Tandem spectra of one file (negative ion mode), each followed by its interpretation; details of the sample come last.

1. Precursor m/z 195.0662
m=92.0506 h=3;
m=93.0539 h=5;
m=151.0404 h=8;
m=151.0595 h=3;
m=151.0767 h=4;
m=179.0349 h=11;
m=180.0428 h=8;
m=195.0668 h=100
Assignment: Ion C10H11O4-, likely [M-H]- of C10H12O4; structure open.
Peak formulas, by exact mass: m/z 195.0668 precursor; m/z 180.0428 C9H8O4-•; m/z 179.0349 C9H7O4- (CH4 lost); m/z 151.0767 C9H11O2- (CO2 lost); m/z 151.0404 C8H7O3- (C2H4O lost)

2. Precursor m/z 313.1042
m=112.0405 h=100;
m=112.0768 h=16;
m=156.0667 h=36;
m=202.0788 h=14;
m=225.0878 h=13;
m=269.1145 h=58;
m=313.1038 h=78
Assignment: Tentative composition C13H17N2O7-.
Peak formulas, by exact mass: m/z 313.1038 precursor; m/z 269.1145 C12H17N2O5- (CO2 lost); m/z 225.0878 C10H13N2O4- (C3H4O3 lost); m/z 156.0667 C7H10NO3- (C6H7NO4 lost); m/z 112.0768 C6H10NO-; m/z 112.0405 C5H6NO2-

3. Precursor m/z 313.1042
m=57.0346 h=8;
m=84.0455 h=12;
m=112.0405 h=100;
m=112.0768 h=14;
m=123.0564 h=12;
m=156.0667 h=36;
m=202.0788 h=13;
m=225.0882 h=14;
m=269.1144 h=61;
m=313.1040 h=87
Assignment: Tentative composition C13H17N2O7-.
Peak formulas, by exact mass: m/z 313.1040 precursor; m/z 269.1144 C12H17N2O5- (CO2 lost); m/z 225.0882 C10H13N2O4- (C3H4O3 lost); m/z 156.0667 C7H10NO3- (C6H7NO4 lost); m/z 123.0564 C6H7N2O- (C7H10O6 lost); m/z 112.0768 C6H10NO-; m/z 112.0405 C5H6NO2-; m/z 84.0455 C4H6NO-; m/z 57.0346 C3H5O-

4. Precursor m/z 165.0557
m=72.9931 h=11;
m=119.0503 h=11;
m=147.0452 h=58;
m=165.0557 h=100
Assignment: Composition C9H9O3-; not identified further.
Peak formulas, by exact mass: m/z 165.0557 precursor; m/z 147.0452 C9H7O2- (H2O lost); m/z 119.0503 C8H7O- (CH2O2 lost); m/z 72.9931 C2HO3- (C7H8 lost)

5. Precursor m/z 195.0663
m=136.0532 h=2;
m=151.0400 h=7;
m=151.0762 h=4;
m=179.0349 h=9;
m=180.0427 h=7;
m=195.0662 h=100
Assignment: Ion C10H11O4-, likely [M-H]- of C10H12O4; structure open.
Peak formulas, by exact mass: m/z 195.0662 precursor; m/z 180.0427 C9H8O4-•; m/z 179.0349 C9H7O4- (CH4 lost); m/z 151.0762 C9H11O2- (CO2 lost); m/z 151.0400 C8H7O3- (C2H4O lost); m/z 136.0532 C8H8O2-•

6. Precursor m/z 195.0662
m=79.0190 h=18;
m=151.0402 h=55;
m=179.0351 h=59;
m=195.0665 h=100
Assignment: Ion C10H11O4-, likely [M-H]- of C10H12O4; structure open.
Peak formulas, by exact mass: m/z 195.0665 precursor; m/z 179.0351 C9H7O4- (CH4 lost); m/z 151.0402 C8H7O3- (C2H4O lost); m/z 79.0190 C5H3O- (C5H8O3 lost)

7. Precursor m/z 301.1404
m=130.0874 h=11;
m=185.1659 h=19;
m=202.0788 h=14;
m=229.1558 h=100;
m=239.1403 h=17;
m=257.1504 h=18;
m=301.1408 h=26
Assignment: Ion C13H21N2O6-, likely [M-H]- of C13H22N2O6; structure open. Likely class: Carboxylic acids and derivatives.
Peak formulas, by exact mass: m/z 301.1408 precursor; m/z 257.1504 C12H21N2O4- (CO2 lost); m/z 239.1403 C12H19N2O3- (CH2O3 lost); m/z 229.1558 C11H21N2O3- (C2O3 lost); m/z 185.1659 C10H21N2O- (C3O5 lost); m/z 130.0874 C6H12NO2- (C7H9NO4 lost)

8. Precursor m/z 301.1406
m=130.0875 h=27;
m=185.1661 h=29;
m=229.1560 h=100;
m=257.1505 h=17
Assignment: Ion C13H21N2O6-, likely [M-H]- of C13H22N2O6; structure open. Likely class: Carboxylic acids and derivatives.
Peak formulas, by exact mass: m/z 257.1505 C12H21N2O4- (CO2 lost); m/z 229.1560 C11H21N2O3- (C2O3 lost); m/z 185.1661 C10H21N2O- (C3O5 lost); m/z 130.0875 C6H12NO2- (C7H9NO4 lost)

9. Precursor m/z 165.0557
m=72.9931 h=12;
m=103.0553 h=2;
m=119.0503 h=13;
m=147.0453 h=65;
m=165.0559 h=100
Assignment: Composition C9H9O3-; not identified further.
Peak formulas, by exact mass: m/z 165.0559 precursor; m/z 147.0453 C9H7O2- (H2O lost); m/z 119.0503 C8H7O- (CH2O2 lost); m/z 72.9931 C2HO3- (C7H8 lost)

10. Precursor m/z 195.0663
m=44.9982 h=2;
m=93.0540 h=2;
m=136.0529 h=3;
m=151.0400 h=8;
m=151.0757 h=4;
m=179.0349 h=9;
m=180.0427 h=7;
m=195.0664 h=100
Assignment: Ion C10H11O4-, likely [M-H]- of C10H12O4; structure open.
Peak formulas, by exact mass: m/z 195.0664 precursor; m/z 180.0427 C9H8O4-•; m/z 179.0349 C9H7O4- (CH4 lost); m/z 151.0757 C9H11O2- (CO2 lost); m/z 151.0400 C8H7O3- (C2H4O lost); m/z 136.0529 C8H8O2-•; m/z 44.9982 CHO2- (C9H10O2 lost)

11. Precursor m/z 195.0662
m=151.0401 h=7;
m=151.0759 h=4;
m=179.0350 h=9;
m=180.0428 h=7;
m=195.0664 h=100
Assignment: Ion C10H11O4-, likely [M-H]- of C10H12O4; structure open.
Peak formulas, by exact mass: m/z 195.0664 precursor; m/z 180.0428 C9H8O4-•; m/z 179.0350 C9H7O4- (CH4 lost); m/z 151.0759 C9H11O2- (CO2 lost); m/z 151.0401 C8H7O3- (C2H4O lost)

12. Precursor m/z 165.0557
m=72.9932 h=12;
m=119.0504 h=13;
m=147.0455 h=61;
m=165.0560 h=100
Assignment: Composition C9H9O3-; not identified further.
Peak formulas, by exact mass: m/z 165.0560 precursor; m/z 147.0455 C9H7O2- (H2O lost); m/z 119.0504 C8H7O- (CH2O2 lost); m/z 72.9932 C2HO3- (C7H8 lost)

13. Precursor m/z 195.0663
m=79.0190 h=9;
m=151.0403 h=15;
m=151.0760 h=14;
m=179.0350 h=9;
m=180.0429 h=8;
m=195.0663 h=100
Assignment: Ion C10H11O4-, likely [M-H]- of C10H12O4; structure open.
Candidates for C10H12O4 [M-H]-, with the chance of each: CC(=O)c1c(O)c(C)c(O)c(C)c1O, p=0.13; Ebracteolata cpd B, COc1cc(O)c(C)c(O)c1C(C)=O, p=0.05; 4,6-dihydroxy-5-methoxy-7-methyl-1,3-dihydroisobenzofuran, COc1c(O)c(C)c2c(c1O)COC2, p=0.03; COc1c(C)c(O)c(C)c(O)c1C=O (in silico), p=0.03; something else, p=0.76
Peak formulas, by exact mass: m/z 195.0663 precursor; m/z 180.0429 C9H8O4-•; m/z 179.0350 C9H7O4- (CH4 lost); m/z 151.0760 C9H11O2- (CO2 lost); m/z 151.0403 C8H7O3- (C2H4O lost); m/z 79.0190 C5H3O- (C5H8O3 lost)

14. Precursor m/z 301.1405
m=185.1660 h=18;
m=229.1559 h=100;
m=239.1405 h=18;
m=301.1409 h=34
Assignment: Ion C13H21N2O6-, likely [M-H]- of C13H22N2O6; structure open. Likely class: Carboxylic acids and derivatives.
Peak formulas, by exact mass: m/z 301.1409 precursor; m/z 239.1405 C12H19N2O3- (CH2O3 lost); m/z 229.1559 C11H21N2O3- (C2O3 lost); m/z 185.1660 C10H21N2O- (C3O5 lost)

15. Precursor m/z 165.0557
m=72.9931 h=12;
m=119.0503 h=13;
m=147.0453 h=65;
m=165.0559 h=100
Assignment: Composition C9H9O3-; not identified further.
Peak formulas, by exact mass: m/z 165.0559 precursor; m/z 147.0453 C9H7O2- (H2O lost); m/z 119.0503 C8H7O- (CH2O2 lost); m/z 72.9931 C2HO3- (C7H8 lost)

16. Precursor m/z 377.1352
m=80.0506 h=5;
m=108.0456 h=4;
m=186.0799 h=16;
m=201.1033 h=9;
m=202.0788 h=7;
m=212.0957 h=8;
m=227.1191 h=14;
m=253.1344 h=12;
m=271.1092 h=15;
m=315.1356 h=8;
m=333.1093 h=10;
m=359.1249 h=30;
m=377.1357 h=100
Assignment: Tentative composition C18H21N2O7-.
Peak formulas, by exact mass: m/z 377.1357 precursor; m/z 359.1249 C18H19N2O6- (H2O lost); m/z 333.1093 C16H17N2O6- (C2H4O lost); m/z 315.1356 C17H19N2O4- (CH2O3 lost); m/z 271.1092 C15H15N2O3- (C3H6O4 lost); m/z 253.1344 C16H17N2O- (C2H4O6 lost); m/z 227.1191 C14H15N2O- (C4H6O6 lost); m/z 212.0957 C13H12N2O-•; m/z 201.1033 C12H13N2O- (C6H8O6 lost); m/z 186.0799 C11H10N2O-•; m/z 108.0456 C6H6NO-; m/z 80.0506 C5H6N-

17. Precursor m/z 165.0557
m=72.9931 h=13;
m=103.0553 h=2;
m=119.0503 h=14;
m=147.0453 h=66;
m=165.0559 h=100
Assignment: Composition C9H9O3-; not identified further.
Peak formulas, by exact mass: m/z 165.0559 precursor; m/z 147.0453 C9H7O2- (H2O lost); m/z 119.0503 C8H7O- (CH2O2 lost); m/z 72.9931 C2HO3- (C7H8 lost)

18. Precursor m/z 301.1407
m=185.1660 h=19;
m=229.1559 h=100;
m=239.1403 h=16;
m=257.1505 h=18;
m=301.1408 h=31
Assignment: Ion C13H21N2O6-, likely [M-H]- of C13H22N2O6; structure open. Likely class: Carboxylic acids and derivatives.
Peak formulas, by exact mass: m/z 301.1408 precursor; m/z 257.1505 C12H21N2O4- (CO2 lost); m/z 239.1403 C12H19N2O3- (CH2O3 lost); m/z 229.1559 C11H21N2O3- (C2O3 lost); m/z 185.1660 C10H21N2O- (C3O5 lost)
